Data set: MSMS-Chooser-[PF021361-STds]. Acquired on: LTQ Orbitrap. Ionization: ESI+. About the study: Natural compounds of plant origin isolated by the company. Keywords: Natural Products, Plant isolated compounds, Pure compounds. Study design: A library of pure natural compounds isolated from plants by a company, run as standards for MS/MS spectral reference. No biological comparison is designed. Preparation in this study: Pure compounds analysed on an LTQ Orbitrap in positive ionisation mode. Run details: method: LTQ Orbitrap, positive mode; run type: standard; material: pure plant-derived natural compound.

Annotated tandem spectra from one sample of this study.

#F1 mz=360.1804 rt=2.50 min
MAIN PEAKS [over 10%]: m/z 239.1067 [C16H15O2+], 251.1069 [C17H15O2+], 296.1265 [C18H18NO3+ (C2H8O2 lost)], 360.1800 [C20H26NO5+ (precursor)]
OTHER PEAKS [up to 10%]: m/z 208.0876, 212.0825, 224.0826, 236.0826, 238.0988, 247.0971 [C14H15O4+], 248.1067 [C17H14NO+], 253.1087, 262.0857 [C17H12NO2+ (C3H14O3 lost)], 264.1018 [C17H14NO2+ (C3H12O3 lost)], 266.1176 [C17H16NO2+ (C3H10O3 lost)], 268.1075, 278.1165 [C18H16NO2+ (C2H10O3 lost)], 279.1260, 280.1329 [C18H18NO2+ (C2H8O3 lost)], 310.1441 [C19H20NO3+ (CH6O2 lost)], 312.1589 [C19H22NO3+ (CH4O2 lost)], 328.1544 [C19H22NO4+ (CH4O lost)]
Call: C20H26NO5+; most likely C20H25NO5 as [M+H]+. No structure assigned. Confidence 0.93.

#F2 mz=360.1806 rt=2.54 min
MAIN PEAKS [over 10%]: m/z 239.1064 [C16H15O2+], 251.1068 [C17H15O2+], 296.1277 [C18H18NO3+ (C2H8O2 lost)], 360.1797 [C20H26NO5+ (precursor)]
OTHER PEAKS [up to 10%]: m/z 208.0879, 209.0949 [C15H13O+], 212.0823, 224.0830, 225.0902 [C15H13O2+], 236.1063, 238.0983, 247.0991, 248.1067 [C17H14NO+], 262.0872 [C17H12NO2+ (C3H14O3 lost)], 264.1022 [C17H14NO2+ (C3H12O3 lost)], 265.1074, 268.1075, 268.1331 [C17H18NO2+ (C3H8O3 lost)], 278.1176 [C18H16NO2+ (C2H10O3 lost)], 279.1246 [C15H19O5+ (C5H7N lost)], 310.1432 [C19H20NO3+ (CH6O2 lost)], 328.1530 [C19H22NO4+ (CH4O lost)]
Call: C20H26NO5+; most likely C20H25NO5 as [M+H]+. No structure assigned. Confidence 0.95.

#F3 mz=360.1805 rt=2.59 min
MAIN PEAKS [over 10%]: m/z 239.1057 [C16H15O2+], 251.1071 [C17H15O2+], 296.1273 [C18H18NO3+ (C2H8O2 lost)], 360.1798 [C20H26NO5+ (precursor)]
OTHER PEAKS [up to 10%]: m/z 208.0879, 209.0956 [C15H13O+], 212.0827, 224.0818, 225.0902 [C15H13O2+], 238.0982, 247.0979 [C14H15O4+], 248.1064 [C17H14NO+], 264.1020 [C17H14NO2+ (C3H12O3 lost)], 266.1169 [C17H16NO2+ (C3H10O3 lost)], 268.1079, 268.1326 [C17H18NO2+ (C3H8O3 lost)], 278.1163 [C18H16NO2+ (C2H10O3 lost)], 279.1255, 281.1167 [C18H17O3+ (C2H9NO2 lost)], 310.1439 [C19H20NO3+ (CH6O2 lost)], 312.1588 [C19H22NO3+ (CH4O2 lost)], 328.1534 [C19H22NO4+ (CH4O lost)]
Call: C20H26NO5+; most likely C20H25NO5 as [M+H]+. No structure assigned. Confidence 0.94.

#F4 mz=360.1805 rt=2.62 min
MAIN PEAKS [over 10%]: m/z 239.1061 [C16H15O2+], 251.1064 [C17H15O2+], 296.1279 [C18H18NO3+ (C2H8O2 lost)], 360.1800 [C20H26NO5+ (precursor)]
OTHER PEAKS [up to 10%]: m/z 92.0052, 208.0875, 209.0957 [C15H13O+], 212.0832, 224.0818, 225.0915 [C15H13O2+], 238.0988, 241.0861 [C15H13O3+], 247.0985 [C14H15O4+], 248.1061 [C17H14NO+], 264.1018 [C17H14NO2+ (C3H12O3 lost)], 265.1488, 268.1342 [C17H18NO2+ (C3H8O3 lost)], 278.1174 [C18H16NO2+ (C2H10O3 lost)], 279.1243 [C15H19O5+ (C5H7N lost)], 310.1417 [C19H20NO3+ (CH6O2 lost)], 328.1544 [C19H22NO4+ (CH4O lost)], 342.1295
Call: C20H26NO5+; most likely C20H25NO5 as [M+H]+. No structure assigned. Confidence 0.93.

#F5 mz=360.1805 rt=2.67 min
MAIN PEAKS [over 10%]: m/z 239.1060 [C16H15O2+], 251.1065 [C17H15O2+], 360.1802 [C20H26NO5+ (precursor)]
OTHER PEAKS [up to 10%]: m/z 208.0884, 209.0964 [C15H13O+], 212.0823, 224.0836, 225.0915 [C15H13O2+], 238.0979, 247.0969 [C14H15O4+], 248.1079 [C17H14NO+], 264.1007 [C17H14NO2+ (C3H12O3 lost)], 266.1179 [C17H16NO2+ (C3H10O3 lost)], 268.1080, 268.1346 [C17H18NO2+ (C3H8O3 lost)], 272.9012, 278.1170 [C18H16NO2+ (C2H10O3 lost)], 279.1246 [C15H19O5+ (C5H7N lost)], 296.1274 [C18H18NO3+ (C2H8O2 lost)], 310.1434 [C19H20NO3+ (CH6O2 lost)], 312.1599 [C19H22NO3+ (CH4O2 lost)], 328.1538 [C19H22NO4+ (CH4O lost)]
Call: C20H26NO5+; most likely C20H25NO5 as [M+H]+. No structure assigned. Confidence 0.95.

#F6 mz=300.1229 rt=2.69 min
MAIN PEAKS [over 10%]: m/z 62.0190, 211.0752 [C14H11O2+ (C3H7NO2 lost)], 221.9475, 240.0774, 255.1009 [C16H15O3+ (CH3NO lost)], 268.1090, 300.1232 [C17H18NO4+ (precursor)]
OTHER PEAKS [up to 10%]: m/z 180.9843, 197.0595 [C13H9O2+], 212.0831, 225.0532 [C14H9O3+ (C3H9NO lost)], 253.0858 [C16H13O3+ (CH5NO lost)], 260.7919
Call: The ion is C17H18NO4+. Confidence 0.93.

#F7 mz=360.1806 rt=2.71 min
MAIN PEAKS [over 10%]: m/z 239.1067 [C16H15O2+], 251.1069 [C17H15O2+], 296.1269 [C18H18NO3+ (C2H8O2 lost)], 360.1801 [C20H26NO5+ (precursor)]
OTHER PEAKS [up to 10%]: m/z 92.0128, 208.0880, 209.0962 [C15H13O+], 212.0835, 224.0834, 225.0908 [C15H13O2+], 238.0984, 247.0981 [C14H15O4+], 248.1070 [C17H14NO+], 252.1164, 264.1015 [C17H14NO2+ (C3H12O3 lost)], 266.1153, 268.1083, 278.1172 [C18H16NO2+ (C2H10O3 lost)], 279.1245 [C15H19O5+ (C5H7N lost)], 310.1431 [C19H20NO3+ (CH6O2 lost)], 312.1603 [C19H22NO3+ (CH4O2 lost)], 328.1539 [C19H22NO4+ (CH4O lost)]
Call: C20H26NO5+; most likely C20H25NO5 as [M+H]+. No structure assigned. Confidence 0.94.

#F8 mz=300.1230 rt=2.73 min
MAIN PEAKS [over 10%]: m/z 211.0747 [C14H11O2+ (C3H7NO2 lost)], 221.9478, 225.0906 [C15H13O2+ (C2H5NO2 lost)], 240.0773, 253.0844 [C16H13O3+ (CH5NO lost)], 255.1014 [C16H15O3+ (CH3NO lost)], 268.1109, 283.1195, 300.1224 [C17H18NO4+ (precursor)]
OTHER PEAKS [up to 10%]: m/z 62.0191, 163.8660, 197.0569, 212.0816, 240.1008 [C15H14NO2+ (C2H4O2 lost)], 241.0861 [C15H13O3+ (C2H5NO lost)], 255.0764
Call: C17H18NO4+; most likely C17H17NO4 as [M+H]+. No structure assigned. Confidence 0.74.

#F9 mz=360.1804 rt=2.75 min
MAIN PEAKS [over 10%]: m/z 239.1059 [C16H15O2+], 251.1073 [C17H15O2+], 360.1797 [C20H26NO5+ (precursor)]
OTHER PEAKS [up to 10%]: m/z 92.0114, 224.0840, 225.0903, 238.0991, 247.0999, 248.1058 [C17H14NO+], 264.1019 [C17H14NO2+ (C3H12O3 lost)], 266.1156, 268.1079, 268.1335 [C17H18NO2+ (C3H8O3 lost)], 278.1175 [C18H16NO2+ (C2H10O3 lost)], 296.1277 [C18H18NO3+ (C2H8O2 lost)], 310.1434 [C19H20NO3+ (CH6O2 lost)], 312.1597 [C19H22NO3+ (CH4O2 lost)], 328.1523 [C19H22NO4+ (CH4O lost)]
Call: C20H26NO5+; most likely C20H25NO5 as [M+H]+. No structure assigned. Confidence 0.94.

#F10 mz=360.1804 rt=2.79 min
MAIN PEAKS [over 10%]: m/z 239.1063 [C16H15O2+], 251.1063 [C17H15O2+], 296.1278 [C18H18NO3+ (C2H8O2 lost)], 360.1799 [C20H26NO5+ (precursor)]
OTHER PEAKS [up to 10%]: m/z 55.9217, 209.0953 [C15H13O+], 212.0826, 225.0903 [C15H13O2+], 238.0985, 247.0974 [C14H15O4+], 248.1055 [C17H14NO+], 264.1018 [C17H14NO2+ (C3H12O3 lost)], 265.1086 [C14H17O5+ (C6H9N lost)], 278.1169 [C18H16NO2+ (C2H10O3 lost)], 279.1251, 310.1409, 351.9106
Call: C20H26NO5+; most likely C20H25NO5 as [M+H]+. No structure assigned. Confidence 0.93.

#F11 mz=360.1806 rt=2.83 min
MAIN PEAKS [over 10%]: m/z 239.1064 [C16H15O2+], 251.1064 [C17H15O2+], 360.1797 [C20H26NO5+ (precursor)]
OTHER PEAKS [up to 10%]: m/z 51.9240, 71.0085, 103.0997, 114.1091, 207.0798, 208.0882, 209.0962 [C15H13O+], 211.8249, 212.0836, 224.0826, 238.0986, 247.0985 [C14H15O4+], 264.1007 [C17H14NO2+ (C3H12O3 lost)], 268.1086, 268.1343 [C17H18NO2+ (C3H8O3 lost)], 269.1156 [C17H17O3+ (C3H9NO2 lost)], 279.1258, 296.1274 [C18H18NO3+ (C2H8O2 lost)], 310.1429 [C19H20NO3+ (CH6O2 lost)]
Call: C20H26NO5+; most likely C20H25NO5 as [M+H]+. No structure assigned. Confidence 0.91.

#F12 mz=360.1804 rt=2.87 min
MAIN PEAKS [over 10%]: m/z 239.1068 [C16H15O2+], 251.1064 [C17H15O2+], 296.1276 [C18H18NO3+ (C2H8O2 lost)], 360.1801 [C20H26NO5+ (precursor)]
OTHER PEAKS [up to 10%]: m/z 77.9422, 109.9109, 208.0881, 212.0833, 224.0832, 225.0904 [C15H13O2+], 238.0988, 247.1004, 248.1073 [C17H14NO+], 278.1180 [C18H16NO2+ (C2H10O3 lost)], 279.1236 [C15H19O5+ (C5H7N lost)], 296.8806, 310.1465 [C19H20NO3+ (CH6O2 lost)], 312.1591 [C19H22NO3+ (CH4O2 lost)]
Call: C20H26NO5+; most likely C20H25NO5 as [M+H]+. No structure assigned. Confidence 0.93.

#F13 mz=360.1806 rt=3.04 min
MAIN PEAKS [over 10%]: m/z 239.1054 [C16H15O2+], 251.1062 [C17H15O2+], 296.1274 [C18H18NO3+ (C2H8O2 lost)], 360.1796 [C20H26NO5+ (precursor)]
OTHER PEAKS [up to 10%]: m/z 77.0886, 89.9125, 224.0823, 236.0821, 238.0990, 247.0996, 248.1069 [C17H14NO+], 255.0649, 264.1003 [C17H14NO2+ (C3H12O3 lost)], 268.1339 [C17H18NO2+ (C3H8O3 lost)], 270.0881, 278.1176 [C18H16NO2+ (C2H10O3 lost)], 279.1249 [C15H19O5+ (C5H7N lost)], 310.1428 [C19H20NO3+ (CH6O2 lost)]
Call: C20H26NO5+; most likely C20H25NO5 as [M+H]+. No structure assigned. Confidence 0.91.

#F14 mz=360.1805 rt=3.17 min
MAIN PEAKS [over 10%]: m/z 239.1065 [C16H15O2+], 251.1064 [C17H15O2+], 296.1268 [C18H18NO3+ (C2H8O2 lost)], 360.1800 [C20H26NO5+ (precursor)]
OTHER PEAKS [up to 10%]: m/z 173.8935, 209.0955 [C15H13O+], 225.0900 [C15H13O2+], 233.7527, 247.0986 [C14H15O4+], 264.1013 [C17H14NO2+ (C3H12O3 lost)], 278.1143, 310.1431 [C19H20NO3+ (CH6O2 lost)], 328.1569 [C19H22NO4+ (CH4O lost)]
Call: C20H26NO5+; most likely C20H25NO5 as [M+H]+. No structure assigned. Confidence 0.91.

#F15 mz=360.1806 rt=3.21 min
MAIN PEAKS [over 10%]: m/z 239.1066 [C16H15O2+], 296.1274 [C18H18NO3+ (C2H8O2 lost)], 360.1796 [C20H26NO5+ (precursor)]
OTHER PEAKS [up to 10%]: m/z 208.0879, 238.0995, 251.1064 [C17H15O2+], 264.1027 [C17H14NO2+ (C3H12O3 lost)], 268.1337 [C17H18NO2+ (C3H8O3 lost)], 278.1158, 310.1425 [C19H20NO3+ (CH6O2 lost)], 345.8993
Call: C20H26NO5+; most likely C20H25NO5 as [M+H]+. No structure assigned. Confidence 0.91.

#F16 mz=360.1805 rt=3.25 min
MAIN PEAKS [over 10%]: m/z 239.1071 [C16H15O2+], 251.1069 [C17H15O2+], 296.1277 [C18H18NO3+ (C2H8O2 lost)], 310.1430 [C19H20NO3+ (CH6O2 lost)], 360.1801 [C20H26NO5+ (precursor)]
OTHER PEAKS [up to 10%]: m/z 65.8822, 224.0831, 232.8605, 264.1002, 278.1193 [C18H16NO2+ (C2H10O3 lost)], 279.1250 [C15H19O5+ (C5H7N lost)], 328.1536 [C19H22NO4+ (CH4O lost)]
Call: C20H26NO5+; most likely C20H25NO5 as [M+H]+. No structure assigned. Confidence 0.91.

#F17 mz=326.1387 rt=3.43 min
MAIN PEAKS [over 10%]: m/z 237.0912 [C16H13O2+ (C3H7NO2 lost)], 251.1084 [C17H15O2+ (C2H5NO2 lost)], 255.1017 [C16H15O3+ (C3H5NO lost)], 262.0880 [C17H12NO2+ (C2H8O2 lost)], 263.1072 [C18H15O2+ (CH5NO2 lost)], 268.0981 [C16H14NO3+ (C3H6O lost)], 278.1170 [C18H16NO2+ (CH4O2 lost)], 281.1167 [C18H17O3+ (CH3NO lost)], 282.1113 [C17H16NO3+ (C2H4O lost)], 283.1199, 294.1113 [C18H16NO3+ (CH4O lost)], 298.1437 [C18H20NO3+ (CO lost)], 308.1267 [C19H18NO3+ (H2O lost)], 309.1354, 326.1382 [C19H20NO4+ (precursor)]
OTHER PEAKS [up to 10%]: m/z 240.1016 [C15H14NO2+ (C4H6O2 lost)], 248.0824, 253.0854 [C16H13O3+ (C3H7NO lost)], 266.0927, 267.1022 [C17H15O3+ (C2H5NO lost)], 279.1002 [C18H15O3+ (CH5NO lost)], 284.1272 [C17H18NO3+ (C2H2O lost)]
Call: C19H20NO4+; most likely C19H19NO4 as [M+H]+. No structure assigned. Confidence 0.85.

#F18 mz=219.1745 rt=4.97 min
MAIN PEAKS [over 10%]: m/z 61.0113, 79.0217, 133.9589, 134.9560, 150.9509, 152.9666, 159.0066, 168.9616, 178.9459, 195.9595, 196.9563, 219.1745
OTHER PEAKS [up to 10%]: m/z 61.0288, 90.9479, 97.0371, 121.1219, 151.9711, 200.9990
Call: Unknown.

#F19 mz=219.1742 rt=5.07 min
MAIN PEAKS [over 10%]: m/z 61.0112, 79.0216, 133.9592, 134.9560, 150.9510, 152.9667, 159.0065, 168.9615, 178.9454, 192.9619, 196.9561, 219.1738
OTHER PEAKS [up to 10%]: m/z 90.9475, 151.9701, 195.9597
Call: Unassigned.

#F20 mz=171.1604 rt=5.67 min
MAIN PEAKS [over 10%]: m/z 59.0610 [C2H7N2+], 72.0450, 72.0813 [C4H10N+ (C4H9N3 lost)], 78.0138, 83.0859 [C6H11+ (C2H8N4 lost)], 85.0766 [C4H9N2+ (C4H10N2 lost)], 89.0713, 111.0917 [C6H11N2+ (C2H8N2 lost)], 113.1072 [C6H13N2+ (C2H6N2 lost)], 116.9719, 118.0059, 118.9675, 119.0037, 139.9879, 141.9834, 148.9771, 154.1336 [C8H16N3+ (NH3 lost)]
OTHER PEAKS [up to 10%]: m/z 55.0549 [C4H7+], 57.0705 [C4H9+], 79.0217, 110.0714, 154.0979
Call: C8H19N4+; most likely C8H18N4 as [M+H]+. No structure assigned. Confidence 0.90.

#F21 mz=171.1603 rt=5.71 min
MAIN PEAKS [over 10%]: m/z 59.0610 [C2H7N2+], 72.0449, 72.0812 [C4H10N+ (C4H9N3 lost)], 78.0138, 85.0763 [C4H9N2+ (C4H10N2 lost)], 89.0712, 111.0917 [C6H11N2+ (C2H8N2 lost)], 113.1072 [C6H13N2+ (C2H6N2 lost)], 116.9716, 118.0056, 119.0034, 139.9878, 141.9832, 148.9768, 154.1336 [C8H16N3+ (NH3 lost)]
OTHER PEAKS [up to 10%]: m/z 55.0549 [C4H7+], 62.9904, 79.0219, 83.0859 [C6H11+ (C2H8N4 lost)], 94.0327, 118.9675, 154.0988
Call: C8H19N4+; most likely C8H18N4 as [M+H]+. No structure assigned. Confidence 0.90.

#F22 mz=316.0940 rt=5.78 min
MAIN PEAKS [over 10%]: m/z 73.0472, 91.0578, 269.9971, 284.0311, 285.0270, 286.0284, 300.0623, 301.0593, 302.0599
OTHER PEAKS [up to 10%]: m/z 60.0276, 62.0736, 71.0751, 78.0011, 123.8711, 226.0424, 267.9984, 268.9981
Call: Unknown.

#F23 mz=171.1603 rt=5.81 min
MAIN PEAKS [over 10%]: m/z 72.0449, 72.0814 [C4H10N+ (C4H9N3 lost)], 78.0138, 85.0763 [C4H9N2+ (C4H10N2 lost)], 89.0713, 111.0916 [C6H11N2+ (C2H8N2 lost)], 113.1072 [C6H13N2+ (C2H6N2 lost)], 118.0058, 119.0035, 139.9876, 154.1337 [C8H16N3+ (NH3 lost)]
OTHER PEAKS [up to 10%]: m/z 59.0610 [C2H7N2+], 62.9904, 70.0658 [C4H8N+], 83.0857 [C6H11+ (C2H8N4 lost)], 116.9717, 118.9673, 125.9605, 128.1185 [C6H14N3+ (C2H5N lost)], 141.9832, 148.9769, 171.1612 [C8H19N4+ (precursor)]
Call: C8H19N4+; most likely C8H18N4 as [M+H]+. No structure assigned. Confidence 0.90.

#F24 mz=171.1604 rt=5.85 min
MAIN PEAKS [over 10%]: m/z 59.0610 [C2H7N2+], 72.0449, 72.0812 [C4H10N+ (C4H9N3 lost)], 78.0138, 85.0764 [C4H9N2+ (C4H10N2 lost)], 89.0712, 111.0916 [C6H11N2+ (C2H8N2 lost)], 113.1072 [C6H13N2+ (C2H6N2 lost)], 116.9716, 118.0058, 119.0035, 139.9879, 154.1335 [C8H16N3+ (NH3 lost)]
OTHER PEAKS [up to 10%]: m/z 62.9905, 70.0657 [C4H8N+], 79.0216, 83.0860 [C6H11+ (C2H8N4 lost)], 94.0324, 110.0711, 118.9671, 141.9832, 148.9769
Call: C8H19N4+; most likely C8H18N4 as [M+H]+. No structure assigned. Confidence 0.90.

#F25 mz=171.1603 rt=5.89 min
MAIN PEAKS [over 10%]: m/z 59.0610 [C2H7N2+], 72.0449, 72.0815 [C4H10N+ (C4H9N3 lost)], 78.0137, 83.0860 [C6H11+ (C2H8N4 lost)], 89.0712, 111.0917 [C6H11N2+ (C2H8N2 lost)], 113.1073 [C6H13N2+ (C2H6N2 lost)], 118.0056, 119.0037, 139.9877, 148.9767, 154.1338 [C8H16N3+ (NH3 lost)]
OTHER PEAKS [up to 10%]: m/z 55.0551 [C4H7+], 70.0657 [C4H8N+], 85.0763 [C4H9N2+ (C4H10N2 lost)], 100.0867 [C4H10N3+ (C4H9N lost)], 116.9719, 118.9670, 128.1184 [C6H14N3+ (C2H5N lost)], 141.9831, 154.0974
Call: C8H19N4+; most likely C8H18N4 as [M+H]+. No structure assigned. Confidence 0.90.
